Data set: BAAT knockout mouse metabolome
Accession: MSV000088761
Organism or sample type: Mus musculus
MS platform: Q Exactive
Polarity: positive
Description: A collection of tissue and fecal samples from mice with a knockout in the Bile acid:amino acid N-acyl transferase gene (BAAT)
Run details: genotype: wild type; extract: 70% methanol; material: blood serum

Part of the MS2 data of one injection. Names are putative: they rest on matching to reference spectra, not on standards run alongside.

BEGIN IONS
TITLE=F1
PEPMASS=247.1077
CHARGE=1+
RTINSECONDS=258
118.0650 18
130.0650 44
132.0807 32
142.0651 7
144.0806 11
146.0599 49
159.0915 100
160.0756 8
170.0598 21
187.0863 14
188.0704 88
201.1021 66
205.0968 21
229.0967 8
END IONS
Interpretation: Neutral formula C13H14N2O3 ([M+H]+); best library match N-Acetyltryptophan, SMILES CC(=O)NC(Cc1c[nH]c2ccccc12)C(=O)O.
Peak formulas, by exact mass: 118.0650: C8H8N+ (*c1c[nH]c2ccccc12); 130.0650: C9H8N+ indolylmethyl (quinolinium); 132.0807: C9H10N+ (*Cc1c[nH]c2ccccc12); 142.0651: C10H8N+; 144.0806: C10H10N+; 146.0599: C9H8NO+; 159.0915: C10H11N2+ tryptophan immonium; 160.0756: C10H10NO+ (C3H5NO2 lost); 170.0598: C11H8NO+ (C2H7NO2 lost); 187.0863: C11H11N2O+ (C2H4O2 lost); 188.0704: C11H10NO2+ (*C(Cc1c[nH]c2ccccc12)C(=O)O); 201.1021: C12H13N2O+ (CH2O2 lost); 205.0968: C11H13N2O2+ (C2H2O lost); 229.0967: C13H13N2O2+ (H2O lost)

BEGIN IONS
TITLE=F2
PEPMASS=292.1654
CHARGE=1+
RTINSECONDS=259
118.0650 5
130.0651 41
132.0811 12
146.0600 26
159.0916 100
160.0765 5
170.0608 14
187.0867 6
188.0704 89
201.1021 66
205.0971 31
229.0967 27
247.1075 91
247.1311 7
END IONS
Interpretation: Composition C15H22N3O3+; not identified further.
Peak formulas, by exact mass: 118.0650: C8H8N+; 130.0651: C9H8N+; 132.0811: C9H10N+; 146.0600: C9H8NO+; 159.0916: C10H11N2+; 160.0765: C10H10NO+; 187.0867: C11H11N2O+; 188.0704: C11H10NO2+; 201.1021: C12H13N2O+ (C3H9NO2 lost); 205.0971: C11H13N2O2+ (C4H9NO lost); 229.0967: C13H13N2O2+ (C2H9NO lost); 247.1075: C13H15N2O3+ (C2H7N lost)

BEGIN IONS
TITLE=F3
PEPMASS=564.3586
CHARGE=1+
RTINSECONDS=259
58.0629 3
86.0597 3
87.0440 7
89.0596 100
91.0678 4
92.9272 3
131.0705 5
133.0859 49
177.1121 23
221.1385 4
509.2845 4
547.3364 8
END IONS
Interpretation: Formula C24H50O13, ion [M+NH4]+. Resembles dodecaethylene glycol (OCCOCCOCCOCCOCCOCCOCCOCCOCCOCCOCCOCCO) but not peak for peak; possibly an isomer.
Peak formulas, by exact mass: 87.0440: C4H7O2+; 89.0596: C4H9O2+; 131.0705: C6H11O3+; 133.0859: C6H13O3+; 177.1121: C8H17O4+; 221.1385: C10H21O5+

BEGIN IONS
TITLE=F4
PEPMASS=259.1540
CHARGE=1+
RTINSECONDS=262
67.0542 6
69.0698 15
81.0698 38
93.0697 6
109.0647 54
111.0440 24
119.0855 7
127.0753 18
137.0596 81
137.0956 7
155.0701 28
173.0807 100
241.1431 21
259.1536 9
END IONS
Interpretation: Composition C13H23O5+; not identified further.
Peak formulas, by exact mass: 67.0542: C5H7+; 69.0698: C5H9+; 81.0698: C6H9+; 93.0697: C7H9+; 109.0647: C7H9O+; 111.0440: C6H7O2+; 119.0855: C9H11+; 127.0753: C7H11O2+; 137.0596: C8H9O2+; 137.0956: C9H13O+; 155.0701: C8H11O3+; 173.0807: C8H13O4+ (C5H10O lost); 241.1431: C13H21O4+ (H2O lost); 259.1536: precursor

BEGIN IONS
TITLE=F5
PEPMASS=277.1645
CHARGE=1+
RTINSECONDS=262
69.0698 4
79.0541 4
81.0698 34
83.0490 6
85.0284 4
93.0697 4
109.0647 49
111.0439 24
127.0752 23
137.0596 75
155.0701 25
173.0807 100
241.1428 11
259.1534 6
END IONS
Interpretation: Composition C13H25O6+; not identified further. Another ion of the same compound would help confirm this.
Peak formulas, by exact mass: 81.0698: C6H9+; 83.0490: C5H7O+; 109.0647: C7H9O+; 111.0439: C6H7O2+; 127.0752: C7H11O2+; 137.0596: C8H9O2+; 173.0807: C8H13O4+; 241.1428: C13H21O4+ (2 H2O lost); 259.1534: C13H23O5+ (H2O lost)

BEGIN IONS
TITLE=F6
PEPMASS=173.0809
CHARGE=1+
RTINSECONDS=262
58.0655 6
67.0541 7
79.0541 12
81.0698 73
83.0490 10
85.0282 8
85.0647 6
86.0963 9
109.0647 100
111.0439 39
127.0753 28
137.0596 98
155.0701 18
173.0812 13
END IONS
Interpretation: Composition C8H13O4+; not identified further. May be an in-source fragment. Possibly an in-source product of F4.
Peak formulas, by exact mass: 67.0541: C5H7+; 79.0541: C6H7+ (C2H6O4 lost); 81.0698: C6H9+ (C2H4O4 lost); 83.0490: C5H7O+ (C3H6O3 lost); 85.0282: C4H5O2+ (C4H8O2 lost); 85.0647: C5H9O+ (C3H4O3 lost); 109.0647: C7H9O+ (CH2O2 + H2O lost); 111.0439: C6H7O2+ (C2H6O2 lost); 127.0753: C7H11O2+ (CH2O2 lost); 137.0596: C8H9O2+ (2 H2O lost); 155.0701: C8H11O3+ (H2O lost); 173.0812: precursor

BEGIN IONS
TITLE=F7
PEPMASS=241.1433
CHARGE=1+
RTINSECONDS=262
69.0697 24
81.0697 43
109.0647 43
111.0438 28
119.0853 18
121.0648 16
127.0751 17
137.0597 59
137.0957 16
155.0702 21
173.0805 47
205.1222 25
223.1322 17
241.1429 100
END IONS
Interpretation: Composition C13H21O4+; not identified further. Possibly an in-source product of F4.
Peak formulas, by exact mass: 69.0697: C5H9+; 81.0697: C6H9+; 109.0647: C7H9O+; 111.0438: C6H7O2+; 119.0853: C9H11+; 121.0648: C8H9O+; 127.0751: C7H11O2+; 137.0597: C8H9O2+; 137.0957: C9H13O+; 155.0702: C8H11O3+ (C5H10O lost); 173.0805: C8H13O4+ (C5H8 lost); 205.1222: C13H17O2+ (2 H2O lost); 223.1322: C13H19O3+ (H2O lost); 241.1429: precursor

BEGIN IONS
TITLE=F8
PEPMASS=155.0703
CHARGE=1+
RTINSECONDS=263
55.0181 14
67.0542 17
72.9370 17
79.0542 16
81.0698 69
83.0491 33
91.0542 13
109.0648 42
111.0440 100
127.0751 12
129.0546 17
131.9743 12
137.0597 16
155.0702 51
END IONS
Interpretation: Composition C8H11O3+; not identified further. May be an in-source fragment. Co-elutes with F4, which gives this ion as a fragment: possibly formed in the source.
Peak formulas, by exact mass: 55.0181: C3H3O+; 67.0542: C5H7+ (C3H4O3 lost); 79.0542: C6H7+ (C2H4O3 lost); 81.0698: C6H9+ (C2H2O3 lost); 83.0491: C5H7O+ (C3H4O2 lost); 91.0542: C7H7+ (CH2O2 + H2O lost); 109.0648: C7H9O+ (CH2O2 lost); 111.0440: C6H7O2+ (C2H4O lost); 127.0751: C7H11O2+ (CO lost); 129.0546: C6H9O3+ (C2H2 lost); 137.0597: C8H9O2+ (H2O lost); 155.0702: precursor

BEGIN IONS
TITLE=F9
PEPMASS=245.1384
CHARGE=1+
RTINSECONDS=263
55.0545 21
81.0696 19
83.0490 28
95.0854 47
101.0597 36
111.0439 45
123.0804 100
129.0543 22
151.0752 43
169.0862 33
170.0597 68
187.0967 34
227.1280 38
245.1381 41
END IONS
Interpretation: Composition C12H21O5+; not identified further. Another ion of the same compound would help confirm this.
Peak formulas, by exact mass: 55.0545: C4H7+; 81.0696: C6H9+; 83.0490: C5H7O+; 95.0854: C7H11+; 101.0597: C5H9O2+; 111.0439: C6H7O2+; 123.0804: C8H11O+; 129.0543: C6H9O3+; 151.0752: C9H11O2+ (C3H10O3 lost); 169.0862: C9H13O3+ (C3H8O2 lost); 187.0967: C9H15O4+ (C3H6O lost); 227.1280: C12H19O4+ (H2O lost); 245.1381: precursor

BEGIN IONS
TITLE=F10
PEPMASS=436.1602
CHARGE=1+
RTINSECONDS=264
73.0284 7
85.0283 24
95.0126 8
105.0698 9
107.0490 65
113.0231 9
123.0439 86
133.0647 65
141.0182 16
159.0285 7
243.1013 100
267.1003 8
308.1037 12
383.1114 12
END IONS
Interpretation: Ion C21H26NO9+, likely [M+NH4]+ of C21H22O9; structure open. Likely class: Isoflavonoids.
Possible structures for C21H22O9 [M+NH4]+ (probability): Equol 7-O-glucuronide, O=C(O)C1OC(Oc2ccc3c(c2)OCC(c2ccc(O)cc2)C3)C(O)C(O)C1O (27%); Equol 4'-O-glucuronide, O=C(O)C1OC(Oc2ccc(C3COc4cc(O)ccc4C3)cc2)C(O)C(O)C1O (9%); other (64%)
Peak formulas, by exact mass: 73.0284: C3H5O2+; 85.0283: C4H5O2+; 95.0126: C5H3O2+; 105.0698: C8H9+; 107.0490: C7H7O+; 113.0231: C5H5O3+; 123.0439: C7H7O2+; 133.0647: C9H9O+; 141.0182: C6H5O4+; 159.0285: C6H7O5+; 243.1013: C15H15O3+; 267.1003: C17H15O3+; 308.1037: C19H16O4+•; 383.1114: C21H19O7+ (2 H2O + NH3 lost)

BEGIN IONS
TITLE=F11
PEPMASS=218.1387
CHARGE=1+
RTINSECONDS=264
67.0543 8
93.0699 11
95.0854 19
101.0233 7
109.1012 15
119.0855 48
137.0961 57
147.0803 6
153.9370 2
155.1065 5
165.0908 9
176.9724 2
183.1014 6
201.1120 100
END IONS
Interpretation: Composition C10H20NO4+; not identified further.
Peak formulas, by exact mass: 67.0543: C5H7+; 93.0699: C7H9+; 95.0854: C7H11+; 101.0233: C4H5O3+; 109.1012: C8H13+; 119.0855: C9H11+ (CH9NO4 lost); 137.0961: C9H13O+ (CH7NO3 lost); 147.0803: C10H11O+ (H9NO3 lost); 155.1065: C9H15O2+ (CH5NO2 lost); 165.0908: C10H13O2+ (2 H2O + NH3 lost); 183.1014: C10H15O3+ (H2O + NH3 lost); 201.1120: C10H17O4+ (NH3 lost)

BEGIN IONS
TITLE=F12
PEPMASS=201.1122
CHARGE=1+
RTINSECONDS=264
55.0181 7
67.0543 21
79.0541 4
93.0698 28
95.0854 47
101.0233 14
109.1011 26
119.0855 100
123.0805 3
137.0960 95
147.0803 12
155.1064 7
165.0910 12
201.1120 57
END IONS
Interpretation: Level 3: related to the [M+H]+ ion of Azelaic acid, O=C(O)CCCCCCCC(=O)O, with +C (+12.0000 Da). So [M+H]+ of C10H16O4. The scaffold is a hypothesis. May be an in-source fragment of F11.
Peak formulas, by exact mass: 55.0181: C3H3O+; 67.0543: C5H7+; 79.0541: C6H7+; 93.0698: C7H9+; 95.0854: C7H11+; 109.1011: C8H13+ (C2H4O4 lost); 119.0855: C9H11+ (CH6O4 lost); 123.0805: C8H11O+ (C2H6O3 lost); 137.0960: C9H13O+ (CH2O2 + H2O lost); 147.0803: C10H11O+ (3 H2O lost); 155.1064: C9H15O2+ (CH2O2 lost); 165.0910: C10H13O2+ (2 H2O lost); 201.1120: precursor

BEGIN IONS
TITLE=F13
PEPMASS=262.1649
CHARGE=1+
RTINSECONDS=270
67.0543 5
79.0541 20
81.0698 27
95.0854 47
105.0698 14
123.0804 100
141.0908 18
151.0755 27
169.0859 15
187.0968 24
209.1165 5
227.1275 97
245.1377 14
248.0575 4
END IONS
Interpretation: Composition C12H24NO5+; not identified further.
Peak formulas, by exact mass: 67.0543: C5H7+; 79.0541: C6H7+; 81.0698: C6H9+; 95.0854: C7H11+; 105.0698: C8H9+; 123.0804: C8H11O+; 141.0908: C8H13O2+; 151.0755: C9H11O2+; 169.0859: C9H13O3+ (C3H11NO2 lost); 187.0968: C9H15O4+ (C3H9NO lost); 209.1165: C12H17O3+ (2 H2O + NH3 lost); 227.1275: C12H19O4+ (H2O + NH3 lost); 245.1377: C12H21O5+ (NH3 lost)

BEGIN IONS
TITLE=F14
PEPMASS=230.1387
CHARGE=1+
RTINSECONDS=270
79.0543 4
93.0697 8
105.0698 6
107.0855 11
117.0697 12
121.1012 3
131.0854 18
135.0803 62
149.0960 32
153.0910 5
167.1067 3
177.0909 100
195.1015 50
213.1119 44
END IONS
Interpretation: Ion C11H20NO4+, likely [M+NH4]+ of C11H16O4; structure open.
Peak formulas, by exact mass: 93.0697: C7H9+; 105.0698: C8H9+; 107.0855: C8H11+; 117.0697: C9H9+; 131.0854: C10H11+ (CH9NO4 lost); 135.0803: C9H11O+ (C2H9NO3 lost); 149.0960: C10H13O+ (CH7NO3 lost); 153.0910: C9H13O2+ (C2H7NO2 lost); 177.0909: C11H13O2+ (2 H2O + NH3 lost); 195.1015: C11H15O3+ (H2O + NH3 lost); 213.1119: C11H17O4+ (NH3 lost)

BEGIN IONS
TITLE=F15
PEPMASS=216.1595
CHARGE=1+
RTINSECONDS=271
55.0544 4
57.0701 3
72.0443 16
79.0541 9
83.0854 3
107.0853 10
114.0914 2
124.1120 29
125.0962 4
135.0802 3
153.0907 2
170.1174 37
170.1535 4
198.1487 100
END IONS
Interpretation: Ion C11H22NO3+, likely [M+H]+ of C11H21NO3; structure open.
Possible structures for C11H21NO3 [M+H]+ (probability): 9-(ethylamino)-9-oxononanoic acid, CCNC(=O)CCCCCCCC(=O)O (in silico) (8%); CN(C)C(=O)CCCCCCCC(=O)O (in silico) (4%); other (88%)
Peak formulas, by exact mass: 72.0443: C3H6NO+; 79.0541: C6H7+; 107.0853: C8H11+; 124.1120: C8H14N+ (C3H8O3 lost); 170.1174: C9H16NO2+ (C2H6O lost); 170.1535: C10H20NO+ (CH2O2 lost); 198.1487: C11H20NO2+ (H2O lost)

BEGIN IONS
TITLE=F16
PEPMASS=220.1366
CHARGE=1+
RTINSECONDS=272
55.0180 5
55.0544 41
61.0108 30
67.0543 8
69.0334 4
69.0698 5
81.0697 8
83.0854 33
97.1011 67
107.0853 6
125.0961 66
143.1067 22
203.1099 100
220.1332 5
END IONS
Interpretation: Composition C10H22NO2S+; not identified further.
Peak formulas, by exact mass: 55.0180: C3H3O+; 55.0544: C4H7+; 61.0108: C2H5S+; 67.0543: C5H7+; 69.0698: C5H9+; 81.0697: C6H9+; 83.0854: C6H11+; 97.1011: C7H13+; 107.0853: C8H11+; 125.0961: C8H13O+ (C2H9NOS lost); 143.1067: C8H15O2+ (C2H7NS lost); 203.1099: C10H19O2S+ (NH3 lost)

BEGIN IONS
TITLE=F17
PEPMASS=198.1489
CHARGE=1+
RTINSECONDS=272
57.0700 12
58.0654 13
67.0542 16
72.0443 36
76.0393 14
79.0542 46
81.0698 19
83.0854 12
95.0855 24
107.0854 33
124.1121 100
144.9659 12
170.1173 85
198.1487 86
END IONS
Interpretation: Composition C11H20NO2+; not identified further.
Peak formulas, by exact mass: 57.0700: C4H9+; 58.0654: C3H8N+; 67.0542: C5H7+; 72.0443: C3H6NO+; 76.0393: C2H6NO2+; 79.0542: C6H7+; 81.0698: C6H9+; 83.0854: C6H11+; 95.0855: C7H11+; 107.0854: C8H11+ (C3H9NO2 lost); 124.1121: C8H14N+ (C3H6O2 lost); 170.1173: C9H16NO2+ (C2H4 lost); 198.1487: precursor

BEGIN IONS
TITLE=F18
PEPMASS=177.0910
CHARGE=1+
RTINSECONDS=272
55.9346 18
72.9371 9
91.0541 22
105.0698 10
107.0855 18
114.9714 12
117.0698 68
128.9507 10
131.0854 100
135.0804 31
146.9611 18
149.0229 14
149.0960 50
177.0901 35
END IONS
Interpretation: Composition C11H13O2+; not identified further. Possibly an in-source product of F14.
Peak formulas, by exact mass: 91.0541: C7H7+ (C4H6O2 lost); 105.0698: C8H9+ (C3H4O2 lost); 107.0855: C8H11+ (C3H2O2 lost); 117.0698: C9H9+ (C2H4O2 lost); 131.0854: C10H11+ (CH2O2 lost); 135.0804: C9H11O+ (C2H2O lost); 149.0960: C10H13O+ (CO lost); 177.0901: precursor

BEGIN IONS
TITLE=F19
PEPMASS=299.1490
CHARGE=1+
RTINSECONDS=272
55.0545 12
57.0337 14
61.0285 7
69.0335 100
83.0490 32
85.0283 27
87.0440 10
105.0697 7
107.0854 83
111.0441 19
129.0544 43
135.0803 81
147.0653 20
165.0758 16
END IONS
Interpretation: Ion C15H23O6+, likely [M+H]+ of C15H22O6; structure open.
Possible structures for C15H22O6 [M+H]+ (probability): Cc1ccc(C2OCC(O)C(C(O)C(O)CO)O2)cc1C (14%); Cc1ccc(C2OC(CO)C(O)C(C(O)CO)O2)cc1C (11%); Cc1ccc(C2OCC(O)C(C(O)C(O)CO)O2)c(C)c1 (5%); other (70%)
Peak formulas, by exact mass: 55.0545: C4H7+; 57.0337: C3H5O+; 61.0285: C2H5O2+; 69.0335: C4H5O+; 83.0490: C5H7O+; 85.0283: C4H5O2+; 87.0440: C4H7O2+; 105.0697: C8H9+; 107.0854: C8H11+; 111.0441: C6H7O2+; 129.0544: C6H9O3+; 135.0803: C9H11O+; 147.0653: C6H11O4+; 165.0758: C6H13O5+

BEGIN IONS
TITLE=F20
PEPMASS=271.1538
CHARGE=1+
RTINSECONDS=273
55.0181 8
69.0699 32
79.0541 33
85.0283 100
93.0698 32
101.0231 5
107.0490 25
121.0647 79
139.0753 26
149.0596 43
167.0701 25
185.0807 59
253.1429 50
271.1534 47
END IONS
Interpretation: Ion formula probably C14H23O5+.
Peak formulas, by exact mass: 55.0181: C3H3O+; 69.0699: C5H9+; 79.0541: C6H7+; 85.0283: C4H5O2+; 93.0698: C7H9+; 101.0231: C4H5O3+; 107.0490: C7H7O+; 121.0647: C8H9O+; 139.0753: C8H11O2+; 149.0596: C9H9O2+; 167.0701: C9H11O3+; 185.0807: C9H13O4+ (C5H10O lost); 253.1429: C14H21O4+ (H2O lost); 271.1534: precursor

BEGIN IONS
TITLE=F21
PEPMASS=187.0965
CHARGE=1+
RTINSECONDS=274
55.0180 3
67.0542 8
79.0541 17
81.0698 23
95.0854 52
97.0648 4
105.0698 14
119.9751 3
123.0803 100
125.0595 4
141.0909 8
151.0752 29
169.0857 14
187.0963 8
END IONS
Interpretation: Composition C9H15O4+; not identified further.
Peak formulas, by exact mass: 67.0542: C5H7+; 79.0541: C6H7+; 81.0698: C6H9+; 95.0854: C7H11+ (C2H4O4 lost); 97.0648: C6H9O+ (C3H6O3 lost); 105.0698: C8H9+ (CH6O4 lost); 123.0803: C8H11O+ (CH2O2 + H2O lost); 141.0909: C8H13O2+ (CH2O2 lost); 151.0752: C9H11O2+ (2 H2O lost); 169.0857: C9H13O3+ (H2O lost); 187.0963: precursor

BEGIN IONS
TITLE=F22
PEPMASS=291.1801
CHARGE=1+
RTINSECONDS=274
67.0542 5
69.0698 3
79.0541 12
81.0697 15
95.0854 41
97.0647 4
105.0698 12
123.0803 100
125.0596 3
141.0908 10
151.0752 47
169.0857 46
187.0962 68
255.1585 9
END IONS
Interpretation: Ion C14H27O6+, likely [M+H]+ of C14H26O6; structure open.
Peak formulas, by exact mass: 67.0542: C5H7+; 79.0541: C6H7+; 81.0697: C6H9+; 95.0854: C7H11+; 97.0647: C6H9O+; 105.0698: C8H9+; 123.0803: C8H11O+; 141.0908: C8H13O2+; 151.0752: C9H11O2+; 187.0962: C9H15O4+; 255.1585: C14H23O4+ (2 H2O lost)

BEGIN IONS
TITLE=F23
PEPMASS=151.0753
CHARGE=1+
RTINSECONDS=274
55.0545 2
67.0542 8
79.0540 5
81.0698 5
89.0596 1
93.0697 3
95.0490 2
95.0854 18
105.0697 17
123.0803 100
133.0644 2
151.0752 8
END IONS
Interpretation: Composition C9H11O2+; not identified further.
Peak formulas, by exact mass: 67.0542: C5H7+ (C4H4O2 lost); 79.0540: C6H7+ (C3H4O2 lost); 81.0698: C6H9+ (C3H2O2 lost); 95.0854: C7H11+ (C2O2 lost); 105.0697: C8H9+ (CH2O2 lost); 123.0803: C8H11O+ (CO lost); 151.0752: precursor

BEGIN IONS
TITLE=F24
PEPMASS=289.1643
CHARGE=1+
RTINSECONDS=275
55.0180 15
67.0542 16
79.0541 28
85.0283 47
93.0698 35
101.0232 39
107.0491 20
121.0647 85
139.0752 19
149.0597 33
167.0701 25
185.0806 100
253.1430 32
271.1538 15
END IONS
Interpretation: Ion C14H25O6+, likely [M+H]+ of C14H24O6; structure open.
Peak formulas, by exact mass: 55.0180: C3H3O+; 67.0542: C5H7+; 79.0541: C6H7+; 85.0283: C4H5O2+; 93.0698: C7H9+; 101.0232: C4H5O3+; 107.0491: C7H7O+; 121.0647: C8H9O+; 139.0752: C8H11O2+; 149.0597: C9H9O2+; 185.0806: C9H13O4+; 253.1430: C14H21O4+ (2 H2O lost); 271.1538: C14H23O5+ (H2O lost)

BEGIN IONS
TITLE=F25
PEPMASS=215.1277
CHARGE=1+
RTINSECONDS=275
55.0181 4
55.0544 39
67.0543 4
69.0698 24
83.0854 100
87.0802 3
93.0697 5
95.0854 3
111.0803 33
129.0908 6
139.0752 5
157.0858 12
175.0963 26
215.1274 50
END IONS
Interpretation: Composition C11H19O4+; not identified further.
Peak formulas, by exact mass: 55.0181: C3H3O+; 55.0544: C4H7+; 69.0698: C5H9+; 83.0854: C6H11+; 93.0697: C7H9+; 111.0803: C7H11O+; 129.0908: C7H13O2+ (C4H6O2 lost); 139.0752: C8H11O2+ (C3H8O2 lost); 157.0858: C8H13O3+ (C3H6O lost); 175.0963: C8H15O4+ (C3H4 lost); 215.1274: precursor

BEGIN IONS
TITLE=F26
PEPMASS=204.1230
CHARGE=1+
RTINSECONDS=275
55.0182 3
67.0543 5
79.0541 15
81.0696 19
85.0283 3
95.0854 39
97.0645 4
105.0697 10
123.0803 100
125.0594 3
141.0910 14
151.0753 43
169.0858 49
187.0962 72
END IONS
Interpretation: Composition C9H18NO4+; not identified further.
Peak formulas, by exact mass: 67.0543: C5H7+; 79.0541: C6H7+; 81.0696: C6H9+; 95.0854: C7H11+; 97.0645: C6H9O+; 105.0697: C8H9+ (CH9NO4 lost); 123.0803: C8H11O+ (CH7NO3 lost); 141.0910: C8H13O2+ (CH5NO2 lost); 151.0753: C9H11O2+ (2 H2O + NH3 lost); 169.0858: C9H13O3+ (H2O + NH3 lost); 187.0962: C9H15O4+ (NH3 lost)

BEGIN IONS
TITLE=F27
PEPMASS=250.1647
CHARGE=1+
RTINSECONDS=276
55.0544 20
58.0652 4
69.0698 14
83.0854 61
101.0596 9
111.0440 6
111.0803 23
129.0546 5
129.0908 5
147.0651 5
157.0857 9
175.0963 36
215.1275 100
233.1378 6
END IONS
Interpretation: Composition C11H24NO5+; not identified further.
Peak formulas, by exact mass: 55.0544: C4H7+; 69.0698: C5H9+; 83.0854: C6H11+; 101.0596: C5H9O2+; 111.0440: C6H7O2+; 111.0803: C7H11O+; 129.0546: C6H9O3+; 129.0908: C7H13O2+; 147.0651: C6H11O4+; 157.0857: C8H13O3+ (C3H11NO2 lost); 175.0963: C8H15O4+ (C3H9NO lost); 215.1275: C11H19O4+ (H2O + NH3 lost); 233.1378: C11H21O5+ (NH3 lost)

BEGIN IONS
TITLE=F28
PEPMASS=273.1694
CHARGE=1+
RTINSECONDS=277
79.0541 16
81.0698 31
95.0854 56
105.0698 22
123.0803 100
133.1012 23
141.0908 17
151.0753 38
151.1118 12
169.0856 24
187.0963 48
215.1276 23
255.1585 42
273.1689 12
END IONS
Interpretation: Composition C14H25O5+; not identified further.
Peak formulas, by exact mass: 79.0541: C6H7+; 81.0698: C6H9+; 95.0854: C7H11+; 105.0698: C8H9+; 123.0803: C8H11O+; 133.1012: C10H13+; 141.0908: C8H13O2+; 151.1118: C10H15O+; 169.0856: C9H13O3+; 187.0963: C9H15O4+ (C5H10O lost); 215.1276: C11H19O4+ (C3H6O lost); 255.1585: C14H23O4+ (H2O lost); 273.1689: precursor

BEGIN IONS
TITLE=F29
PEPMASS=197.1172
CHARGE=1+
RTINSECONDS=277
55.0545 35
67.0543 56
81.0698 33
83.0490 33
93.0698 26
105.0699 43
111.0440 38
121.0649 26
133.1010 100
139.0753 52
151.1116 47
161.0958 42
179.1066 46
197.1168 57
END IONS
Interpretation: Composition C11H17O3+; not identified further.
Peak formulas, by exact mass: 55.0545: C4H7+; 67.0543: C5H7+; 81.0698: C6H9+; 83.0490: C5H7O+; 93.0698: C7H9+; 105.0699: C8H9+ (C3H8O3 lost); 111.0440: C6H7O2+ (C5H10O lost); 121.0649: C8H9O+ (C3H8O2 lost); 133.1010: C10H13+ (CH2O2 + H2O lost); 139.0753: C8H11O2+ (C3H6O lost); 151.1116: C10H15O+ (CH2O2 lost); 161.0958: C11H13O+ (2 H2O lost); 179.1066: C11H15O2+ (H2O lost); 197.1168: precursor

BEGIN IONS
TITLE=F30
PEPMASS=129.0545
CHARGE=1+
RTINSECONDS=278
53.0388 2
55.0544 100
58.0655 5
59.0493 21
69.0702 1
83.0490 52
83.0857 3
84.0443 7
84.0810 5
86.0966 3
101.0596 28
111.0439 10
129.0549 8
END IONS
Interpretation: Composition C6H9O3+; not identified further. May be an in-source fragment.
Peak formulas, by exact mass: 55.0544: C4H7+ (C2H2O3 lost); 59.0493: C3H7O+ (C3H2O2 lost); 83.0490: C5H7O+ (CH2O2 lost); 101.0596: C5H9O2+ (CO lost); 111.0439: C6H7O2+ (H2O lost); 129.0549: precursor

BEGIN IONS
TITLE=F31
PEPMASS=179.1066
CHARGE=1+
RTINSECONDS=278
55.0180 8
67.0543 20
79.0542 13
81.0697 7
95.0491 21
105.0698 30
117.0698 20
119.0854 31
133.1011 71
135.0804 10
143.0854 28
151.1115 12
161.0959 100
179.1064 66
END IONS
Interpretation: Composition C11H15O2+; not identified further.
Peak formulas, by exact mass: 55.0180: C3H3O+; 67.0543: C5H7+; 79.0542: C6H7+; 81.0697: C6H9+ (C5H6O2 lost); 95.0491: C6H7O+ (C5H8O lost); 105.0698: C8H9+ (C3H6O2 lost); 117.0698: C9H9+ (C2H6O2 lost); 119.0854: C9H11+ (C2H4O2 lost); 133.1011: C10H13+ (CH2O2 lost); 135.0804: C9H11O+ (C2H4O lost); 143.0854: C11H11+ (2 H2O lost); 151.1115: C10H15O+ (CO lost); 161.0959: C11H13O+ (H2O lost); 179.1064: precursor

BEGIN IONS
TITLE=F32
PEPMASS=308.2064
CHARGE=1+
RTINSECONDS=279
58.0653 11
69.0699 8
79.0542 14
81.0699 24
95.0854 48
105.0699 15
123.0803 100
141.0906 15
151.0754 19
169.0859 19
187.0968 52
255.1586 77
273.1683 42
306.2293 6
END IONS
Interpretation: Ion formula probably C14H30NO6+.
Peak formulas, by exact mass: 69.0699: C5H9+; 79.0542: C6H7+; 81.0699: C6H9+; 95.0854: C7H11+; 105.0699: C8H9+; 123.0803: C8H11O+; 141.0906: C8H13O2+; 151.0754: C9H11O2+; 169.0859: C9H13O3+; 255.1586: C14H23O4+ (2 H2O + NH3 lost); 273.1683: C14H25O5+ (H2O + NH3 lost)

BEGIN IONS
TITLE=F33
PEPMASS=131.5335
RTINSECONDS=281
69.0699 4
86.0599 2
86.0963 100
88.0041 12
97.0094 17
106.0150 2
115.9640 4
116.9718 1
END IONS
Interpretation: Unassigned.
